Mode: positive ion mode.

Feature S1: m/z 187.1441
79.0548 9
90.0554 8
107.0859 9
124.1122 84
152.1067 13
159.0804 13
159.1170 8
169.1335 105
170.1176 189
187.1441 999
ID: C9H19N2O2+; most likely C9H18N2O2 as [M+H]+. No structure assigned. It comes off at 257 s.
Fragment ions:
- 187.1441 = precursor
- 170.1176 = C9H16NO2+ loss of NH3
- 169.1335 = C9H17N2O+ loss of H2O
- 152.1067 = C9H14NO+ loss of H2O + NH3
- 124.1122 = C8H14N+ loss of CH5NO2
- 107.0859 = C8H11+ loss of CH8N2O2
- 90.0554 = C3H8NO2+ loss of C6H11N
- 79.0548 = C6H7+

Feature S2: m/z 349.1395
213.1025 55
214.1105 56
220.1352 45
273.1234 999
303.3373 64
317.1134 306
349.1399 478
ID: C17H21N2O6+; most likely C17H20N2O6 as [M+H]+. No structure assigned. It comes off at 274 s.
Fragment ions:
- 349.1399 = precursor
- 317.1134 = C16H17N2O5+ loss of CH4O
- 273.1234 = C15H17N2O3+ loss of C2H4O3
- 213.1025 = C13H13N2O+

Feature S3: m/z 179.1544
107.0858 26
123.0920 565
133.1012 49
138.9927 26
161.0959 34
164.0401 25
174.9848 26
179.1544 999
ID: Composition C11H19N2+; not identified further. It comes off at 276 s.
Fragment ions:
- 179.1544 = precursor
- 133.1012 = C10H13+ loss of CH6N2
- 123.0920 = C7H11N2+ loss of C4H8
- 107.0858 = C8H11+ loss of C3H8N2

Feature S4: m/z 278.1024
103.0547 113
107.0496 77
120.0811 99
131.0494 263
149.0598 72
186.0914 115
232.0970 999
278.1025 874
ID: Composition C14H16NO5+; not identified further. Class: Carboxylic acids and derivatives. It comes off at 279 s.
Fragment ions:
- 278.1025 = precursor
- 232.0970 = C13H14NO3+ loss of CH2O2
- 186.0914 = C12H12NO+ loss of C2H4O4
- 149.0598 = C9H9O2+
- 131.0494 = C9H7O+
- 120.0811 = C8H10N+
- 107.0496 = C7H7O+
- 103.0547 = C8H7+

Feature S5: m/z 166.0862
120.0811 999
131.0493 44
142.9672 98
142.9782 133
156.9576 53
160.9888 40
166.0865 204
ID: Composition C9H12NO2+; not identified further. Class: Carboxylic acids and derivatives. It comes off at 280 s.
Fragment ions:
- 166.0865 = precursor
- 131.0493 = C9H7O+ loss of H2O + NH3
- 120.0811 = C8H10N+ loss of CH2O2

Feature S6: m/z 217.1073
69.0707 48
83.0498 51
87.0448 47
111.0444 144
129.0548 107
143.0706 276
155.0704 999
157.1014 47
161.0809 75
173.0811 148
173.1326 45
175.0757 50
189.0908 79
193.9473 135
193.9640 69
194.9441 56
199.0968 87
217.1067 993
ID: C10H17O5+; most likely C10H16O5 as [M+H]+. No structure assigned. It comes off at 282 s.
Fragment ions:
- 217.1067 = precursor
- 199.0968 = C10H15O4+ loss of H2O
- 173.0811 = C8H13O4+ loss of C2H4O
- 161.0809 = C7H13O4+ loss of C3H4O
- 155.0704 = C8H11O3+ loss of C2H6O2
- 143.0706 = C7H11O3+ loss of C3H6O2
- 129.0548 = C6H9O3+ loss of C4H8O2
- 111.0444 = C6H7O2+
- 87.0448 = C4H7O2+
- 83.0498 = C5H7O+
- 69.0707 = C5H9+
Ranked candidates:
- 0.30 Lactone G (AA-DEG), O=C1CCCCC(=O)OCCOCCO1 as [M+H]+
- 0.20 bis(2-hydroxyethyl) hexanedioate, O=C(CCCCC(=O)OCCO)OCCO as [M+H-H2O]+
- 0.50 none of these

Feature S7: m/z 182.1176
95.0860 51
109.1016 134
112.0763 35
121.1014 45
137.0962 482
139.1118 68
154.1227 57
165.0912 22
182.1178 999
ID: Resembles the [M+H-H2O]+ spectrum of Norepinephrine (NCC(O)c1ccc(O)c(O)c1, m/z 152.0706); the precursor differs by +C2H6. (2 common, 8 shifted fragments) Ion formula C10H16NO2+. The scaffold is a hypothesis. It comes off at 289 s.
Fragment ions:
- 182.1178 = precursor
- 165.0912 = C10H13O2+ loss of NH3
- 154.1227 = C9H16NO+ loss of CO
- 139.1118 = C9H15O+ loss of HNCO
- 137.0962 = C9H13O+ loss of CH3NO
- 121.1014 = C9H13+ loss of CH3NO2
- 109.1016 = C8H13+ loss of C2H3NO2
- 95.0860 = C7H11+ loss of C3H5NO2

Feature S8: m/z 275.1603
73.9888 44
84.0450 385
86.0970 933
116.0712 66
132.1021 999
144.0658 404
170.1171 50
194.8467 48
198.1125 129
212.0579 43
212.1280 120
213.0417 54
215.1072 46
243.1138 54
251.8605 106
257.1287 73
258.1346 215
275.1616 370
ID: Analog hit: gamma-Glutamylleucine | CC(C)CC(NC(=O)CCC(N)C(=O)O)C(=O)O | [M+H]+ | delta +14.0157 | +CH2. (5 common, 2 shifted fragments) Ion C12H23N2O5+, neutral C12H22N2O5. Most simply one more CH2 (methylated form or homolog), position undetermined. The scaffold is a hypothesis. It comes off at 292 s.
Fragment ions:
- 275.1616 = precursor
- 258.1346 = C12H20NO5+ loss of NH3
- 212.1280 = C11H18NO3+ loss of CH5NO2
- 198.1125 = C10H16NO3+ loss of C2H7NO2
- 170.1171 = C9H16NO2+
- 144.0658 = C6H10NO3+
- 132.1021 = C6H14NO2+
- 116.0712 = C5H10NO2+
- 86.0970 = C5H12N+
- 84.0450 = C4H6NO+

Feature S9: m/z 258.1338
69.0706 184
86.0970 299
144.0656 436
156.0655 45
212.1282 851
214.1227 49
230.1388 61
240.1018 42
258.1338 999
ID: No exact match. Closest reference: 2-methyl-2-(piperidin-1-yl)propanoic acid, CC(C)(C(=O)O)N1CCCCC1 ([M+H]+ 172.1332), shifted by +86.0004 (+C3H2O3). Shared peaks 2, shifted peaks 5. Ion C12H20NO5+, neutral C12H19NO5. The link is tentative. Possibly an in-source product of S8. It comes off at 293 s.
Fragment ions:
- 258.1338 = precursor
- 212.1282 = C11H18NO3+ loss of CH2O2
- 156.0655 = C7H10NO3+
- 144.0656 = C6H10NO3+
- 86.0970 = C5H12N+
- 69.0706 = C5H9+

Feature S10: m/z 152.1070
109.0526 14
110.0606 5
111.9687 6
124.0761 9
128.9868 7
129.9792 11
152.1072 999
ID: C9H14NO+; most likely C9H13NO as [M+H]+. No structure assigned. It comes off at 294 s.
Fragment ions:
- 152.1072 = precursor
- 124.0761 = C7H10NO+ loss of C2H4
- 110.0606 = C6H8NO+ loss of C3H6
- 109.0526 = C6H7NO+•

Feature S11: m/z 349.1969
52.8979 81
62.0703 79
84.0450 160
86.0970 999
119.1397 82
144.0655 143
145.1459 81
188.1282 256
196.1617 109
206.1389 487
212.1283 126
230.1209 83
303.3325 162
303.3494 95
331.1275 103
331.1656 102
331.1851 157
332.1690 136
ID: C15H29N2O7+; most likely C15H28N2O7 as [M+H]+. No structure assigned. Class: Carboxylic acids and derivatives. It comes off at 300 s.
Fragment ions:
- 212.1283 = C11H18NO3+
- 206.1389 = C9H20NO4+
- 188.1282 = C9H18NO3+
- 144.0655 = C6H10NO3+
- 86.0970 = C5H12N+
- 84.0450 = C4H6NO+

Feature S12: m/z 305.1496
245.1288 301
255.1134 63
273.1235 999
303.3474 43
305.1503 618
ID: C16H21N2O4+; most likely C16H20N2O4 as [M+H]+. No structure assigned. It comes off at 301 s.
Fragment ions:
- 305.1503 = precursor
- 273.1235 = C15H17N2O3+ loss of CH4O
- 255.1134 = C15H15N2O2+ loss of CH6O2
- 245.1288 = C14H17N2O2+ loss of C2H4O2
Ranked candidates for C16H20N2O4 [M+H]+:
- 0.39 Tomaymycin, CC=C1CC2C(OC)Nc3cc(O)c(OC)cc3C(=O)N2C1
- 0.61 none of these

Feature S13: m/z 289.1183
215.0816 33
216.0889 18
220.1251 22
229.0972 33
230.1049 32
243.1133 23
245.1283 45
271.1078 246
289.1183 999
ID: C15H17N2O4+; most likely C15H16N2O4 as [M+H]+. No structure assigned. It comes off at 308 s.
Fragment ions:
- 289.1183 = precursor
- 271.1078 = C15H15N2O3+ loss of H2O
- 245.1283 = C14H17N2O2+ loss of CO2
- 243.1133 = C14H15N2O2+ loss of CH2O2
- 230.1049 = C13H14N2O2+•
- 229.0972 = C13H13N2O2+ loss of C2H4O2
- 215.0816 = C12H11N2O2+ loss of C3H6O2

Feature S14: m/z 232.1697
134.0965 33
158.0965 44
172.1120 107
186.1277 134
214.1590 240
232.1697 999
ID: C15H22NO+; most likely C15H21NO as [M+H]+. No structure assigned. It comes off at 311 s.
Fragment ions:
- 232.1697 = precursor
- 214.1590 = C15H20N+ loss of H2O
- 186.1277 = C13H16N+ loss of C2H6O
- 172.1120 = C12H14N+ loss of C3H8O
- 158.0965 = C11H12N+ loss of C4H10O
- 134.0965 = C9H12N+ loss of C6H10O

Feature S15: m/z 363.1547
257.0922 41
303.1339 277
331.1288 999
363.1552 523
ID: C18H23N2O6+; most likely C18H22N2O6 as [M+H]+. No structure assigned. It comes off at 311 s.
Fragment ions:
- 363.1552 = precursor
- 331.1288 = C17H19N2O5+ loss of CH4O
- 303.1339 = C16H19N2O4+ loss of C2H4O2
- 257.0922 = C14H13N2O3+

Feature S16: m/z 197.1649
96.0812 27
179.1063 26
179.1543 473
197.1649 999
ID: Composition C11H21N2O+; not identified further. It comes off at 318 s.
Fragment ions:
- 197.1649 = precursor
- 179.1543 = C11H19N2+ loss of H2O
- 96.0812 = C6H10N+

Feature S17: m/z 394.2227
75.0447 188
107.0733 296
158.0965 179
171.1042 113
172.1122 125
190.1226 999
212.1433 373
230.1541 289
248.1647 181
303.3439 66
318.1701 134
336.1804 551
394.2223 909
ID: Composition C21H32NO6+; not identified further. It comes off at 321 s.
Fragment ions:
- 394.2223 = precursor
- 336.1804 = C18H26NO5+ loss of C3H6O
- 318.1701 = C18H24NO4+ loss of C3H8O2
- 248.1647 = C15H22NO2+
- 230.1541 = C15H20NO+
- 212.1433 = C15H18N+
- 190.1226 = C12H16NO+
- 172.1122 = C12H14N+
- 171.1042 = C12H13N+•
- 158.0965 = C11H12N+
- 107.0733 = C7H9N+•
- 75.0447 = C3H7O2+

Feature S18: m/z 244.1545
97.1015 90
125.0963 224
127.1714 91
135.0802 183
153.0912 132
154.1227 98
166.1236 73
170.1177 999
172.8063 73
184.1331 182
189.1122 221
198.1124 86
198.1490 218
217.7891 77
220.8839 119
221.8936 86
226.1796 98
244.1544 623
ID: Composition C12H22NO4+; not identified further. It comes off at 322 s.
Fragment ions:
- 244.1544 = precursor
- 198.1490 = C11H20NO2+ loss of CH2O2
- 198.1124 = C10H16NO3+ loss of C2H6O
- 189.1122 = C9H17O4+ loss of C3H5N
- 184.1331 = C10H18NO2+ loss of C2H4O2
- 170.1177 = C9H16NO2+ loss of C3H6O2
- 166.1236 = C10H16NO+ loss of C2H6O3
- 154.1227 = C9H16NO+ loss of C3H6O3
- 153.0912 = C9H13O2+ loss of C3H9NO2
- 135.0802 = C9H11O+
- 125.0963 = C8H13O+
- 97.1015 = C7H13+

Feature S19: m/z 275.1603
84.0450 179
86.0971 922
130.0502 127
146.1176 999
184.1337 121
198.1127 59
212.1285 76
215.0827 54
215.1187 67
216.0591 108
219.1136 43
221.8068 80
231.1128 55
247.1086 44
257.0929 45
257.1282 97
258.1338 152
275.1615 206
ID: Level 3: related to the [M+H]+ ion of gamma-Glutamylleucine, CC(C)CC(NC(=O)CCC(N)C(=O)O)C(=O)O, with +CH2 (+14.0157 Da). 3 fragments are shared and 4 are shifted. Likely C12H22N2O5, observed as [M+H]+. Likely change: one more CH2 (methylated form or homolog). The scaffold is a hypothesis. It comes off at 327 s.
Fragment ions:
- 275.1615 = precursor
- 258.1338 = C12H20NO5+ loss of NH3
- 212.1285 = C11H18NO3+ loss of CH5NO2
- 198.1127 = C10H16NO3+ loss of C2H7NO2
- 184.1337 = C10H18NO2+ loss of C2H5NO3
- 146.1176 = C7H16NO2+
- 130.0502 = C5H8NO3+
- 86.0971 = C5H12N+
- 84.0450 = C4H6NO+

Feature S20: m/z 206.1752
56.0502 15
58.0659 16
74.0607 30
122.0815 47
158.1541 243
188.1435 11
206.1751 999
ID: Composition C10H24NO3+; not identified further. It comes off at 328 s.
Fragment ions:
- 206.1751 = precursor
- 158.1541 = C9H20NO+ loss of CH4O2
- 122.0815 = C4H12NO3+ loss of C6H12
- 74.0607 = C3H8NO+
- 58.0659 = C3H8N+
- 56.0502 = C3H6N+
Ranked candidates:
- 0.08 hexyl-hydroxy-bis(2-hydroxyethyl)azanium, CCCCCC[N+](O)(CCO)CCO as [M]+
- 0.04 N,N-bis(2-hydroxyethyl)hexan-1-amine oxide, CCCCCC[N+]([O-])(CCO)CCO as [M+H]+ (in silico)
- 0.88 none of these

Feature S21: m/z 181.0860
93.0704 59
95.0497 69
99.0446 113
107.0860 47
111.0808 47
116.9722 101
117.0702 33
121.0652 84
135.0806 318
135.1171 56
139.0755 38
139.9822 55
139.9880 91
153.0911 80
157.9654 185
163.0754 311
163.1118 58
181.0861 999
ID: Composition C10H13O3+; not identified further. It comes off at 331 s.
Fragment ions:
- 181.0861 = precursor
- 163.0754 = C10H11O2+ loss of H2O
- 153.0911 = C9H13O2+ loss of CO
- 139.0755 = C8H11O2+ loss of C2H2O
- 135.0806 = C9H11O+ loss of CH2O2
- 121.0652 = C8H9O+ loss of C2H4O2
- 117.0702 = C9H9+ loss of CH2O2 + H2O
- 111.0808 = C7H11O+ loss of C3H2O2
- 107.0860 = C8H11+ loss of C2H2O3
- 99.0446 = C5H7O2+ loss of C5H6O
- 95.0497 = C6H7O+ loss of C4H6O2
- 93.0704 = C7H9+ loss of C3H4O3

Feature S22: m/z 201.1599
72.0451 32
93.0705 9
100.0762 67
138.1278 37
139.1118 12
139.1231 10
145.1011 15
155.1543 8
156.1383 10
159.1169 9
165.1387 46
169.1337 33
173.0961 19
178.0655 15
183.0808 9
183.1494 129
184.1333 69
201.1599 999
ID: C10H21N2O2+; most likely C10H20N2O2 as [M+H]+. No structure assigned. It comes off at 332 s.
Fragment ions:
- 201.1599 = precursor
- 184.1333 = C10H18NO2+ loss of NH3
- 183.1494 = C10H19N2O+ loss of H2O
- 169.1337 = C9H17N2O+ loss of CH4O
- 165.1387 = C10H17N2+ loss of 2 H2O
- 156.1383 = C9H18NO+ loss of CH3NO
- 155.1543 = C9H19N2+ loss of CH2O2
- 139.1231 = C8H15N2+ loss of C2H6O2
- 139.1118 = C9H15O+ loss of CH6N2O
- 138.1278 = C9H16N+ loss of CH5NO2
- 100.0762 = C5H10NO+
- 93.0705 = C7H9+
- 72.0451 = C3H6NO+

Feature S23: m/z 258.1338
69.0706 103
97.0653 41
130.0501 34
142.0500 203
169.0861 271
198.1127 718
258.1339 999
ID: Composition C12H20NO5+; not identified further. Class: Carboxylic acids and derivatives. It comes off at 334 s.
Fragment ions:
- 258.1339 = precursor
- 198.1127 = C10H16NO3+ loss of C2H4O2
- 169.0861 = C9H13O3+ loss of C3H7NO2
- 142.0500 = C6H8NO3+
- 130.0501 = C5H8NO3+
- 97.0653 = C6H9O+
- 69.0706 = C5H9+

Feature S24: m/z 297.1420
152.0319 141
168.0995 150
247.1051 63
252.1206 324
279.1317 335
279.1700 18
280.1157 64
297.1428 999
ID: C12H22N2NaO5+; most likely C12H22N2O5 as [M+Na]+. No structure assigned. Class: Carboxylic acids and derivatives. It comes off at 335 s.
Fragment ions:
- 297.1428 = precursor
- 280.1157 = C12H19NNaO5+ loss of NH3
- 279.1317 = C12H20N2NaO4+ loss of H2O
- 252.1206 = C11H19NNaO4+ loss of CH3NO
- 168.0995 = C7H15NNaO2+
- 152.0319 = C5H7NNaO3+
Ranked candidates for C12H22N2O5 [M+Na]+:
- 0.17 7-[[(4S)-4-amino-4-carboxybutanoyl]amino]heptanoic acid, NC(CCC(=O)NCCCCCCC(=O)O)C(=O)O
- 0.04 COC(=O)CCCCCNC(=O)CCC(N)C(=O)O (in silico)
- 0.79 none of these

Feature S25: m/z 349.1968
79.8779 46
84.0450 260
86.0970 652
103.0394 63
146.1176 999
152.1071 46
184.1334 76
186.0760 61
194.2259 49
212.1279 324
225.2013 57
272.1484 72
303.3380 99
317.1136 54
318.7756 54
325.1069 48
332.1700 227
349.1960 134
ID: Composition C15H29N2O7+; not identified further. Class: Carboxylic acids and derivatives. It comes off at 336 s.
Fragment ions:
- 349.1960 = precursor
- 332.1700 = C15H26NO7+ loss of NH3
- 212.1279 = C11H18NO3+
- 186.0760 = C8H12NO4+
- 184.1334 = C10H18NO2+
- 152.1071 = C9H14NO+
- 146.1176 = C7H16NO2+
- 103.0394 = C4H7O3+
- 86.0970 = C5H12N+
- 84.0450 = C4H6NO+

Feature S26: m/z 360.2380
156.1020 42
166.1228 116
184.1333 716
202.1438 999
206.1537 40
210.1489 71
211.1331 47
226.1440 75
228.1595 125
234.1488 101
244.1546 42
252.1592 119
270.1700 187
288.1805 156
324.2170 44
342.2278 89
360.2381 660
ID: C18H34NO6+; most likely C18H33NO6 as [M+H]+. No structure assigned. It comes off at 337 s.
Fragment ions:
- 360.2381 = precursor
- 342.2278 = C18H32NO5+ loss of H2O
- 324.2170 = C18H30NO4+ loss of 2 H2O
- 288.1805 = C14H26NO5+ loss of C4H8O
- 270.1700 = C14H24NO4+ loss of C4H10O2
- 244.1546 = C12H22NO4+
- 228.1595 = C12H22NO3+
- 226.1440 = C12H20NO3+
- 211.1331 = C12H19O3+
- 210.1489 = C12H20NO2+
- 202.1438 = C10H20NO3+
- 184.1333 = C10H18NO2+
- 166.1228 = C10H16NO+
- 156.1020 = C8H14NO2+

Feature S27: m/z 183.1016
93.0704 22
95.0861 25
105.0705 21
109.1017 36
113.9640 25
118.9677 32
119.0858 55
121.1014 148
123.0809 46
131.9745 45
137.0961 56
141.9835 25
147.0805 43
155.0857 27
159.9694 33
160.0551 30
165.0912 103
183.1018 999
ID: C10H15O3+; most likely C10H14O3 as [M+H]+. No structure assigned. It comes off at 338 s.
Fragment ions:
- 183.1018 = precursor
- 165.0912 = C10H13O2+ loss of H2O
- 147.0805 = C10H11O+ loss of 2 H2O
- 137.0961 = C9H13O+ loss of CH2O2
- 123.0809 = C8H11O+ loss of C2H4O2
- 121.1014 = C9H13+ loss of CH2O3
- 119.0858 = C9H11+ loss of CH2O2 + H2O
- 109.1017 = C8H13+ loss of C2H2O3
- 105.0705 = C8H9+ loss of C2H6O3
- 95.0861 = C7H11+ loss of C3H4O3
- 93.0704 = C7H9+ loss of C3H6O3

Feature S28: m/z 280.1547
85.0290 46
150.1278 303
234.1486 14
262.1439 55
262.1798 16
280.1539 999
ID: Composition C15H22NO4+; not identified further. It comes off at 346 s.
Fragment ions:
- 280.1539 = precursor
- 262.1439 = C15H20NO3+ loss of H2O
- 234.1486 = C14H20NO2+ loss of CH2O2
- 150.1278 = C10H16N+
- 85.0290 = C4H5O2+

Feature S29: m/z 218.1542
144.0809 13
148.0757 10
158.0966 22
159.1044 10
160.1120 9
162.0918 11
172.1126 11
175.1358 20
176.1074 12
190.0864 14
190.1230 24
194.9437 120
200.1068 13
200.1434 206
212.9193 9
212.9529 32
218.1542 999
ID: Composition C14H20NO+; not identified further. It comes off at 347 s.
Fragment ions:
- 218.1542 = precursor
- 200.1434 = C14H18N+ loss of H2O
- 190.1230 = C12H16NO+ loss of C2H4
- 176.1074 = C11H14NO+ loss of C3H6
- 172.1126 = C12H14N+ loss of C2H6O
- 162.0918 = C10H12NO+ loss of C4H8
- 160.1120 = C11H14N+ loss of C3H6O
- 158.0966 = C11H12N+ loss of C3H8O
- 148.0757 = C9H10NO+ loss of C5H10
- 144.0809 = C10H10N+ loss of C4H10O

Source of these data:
Listed for the study as a whole: Synechococcus, environmental samples
Mass spectrometer: Orbitrap QExactive HF
Study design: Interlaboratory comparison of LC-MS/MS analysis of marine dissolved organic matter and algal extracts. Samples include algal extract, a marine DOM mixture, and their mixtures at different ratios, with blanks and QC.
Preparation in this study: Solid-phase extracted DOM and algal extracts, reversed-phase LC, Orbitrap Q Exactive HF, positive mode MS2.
Material: algal extract
Study: DOM Interlab-LCMS 2021 - lab15
Keywords: DOM, Interlab Study
Repository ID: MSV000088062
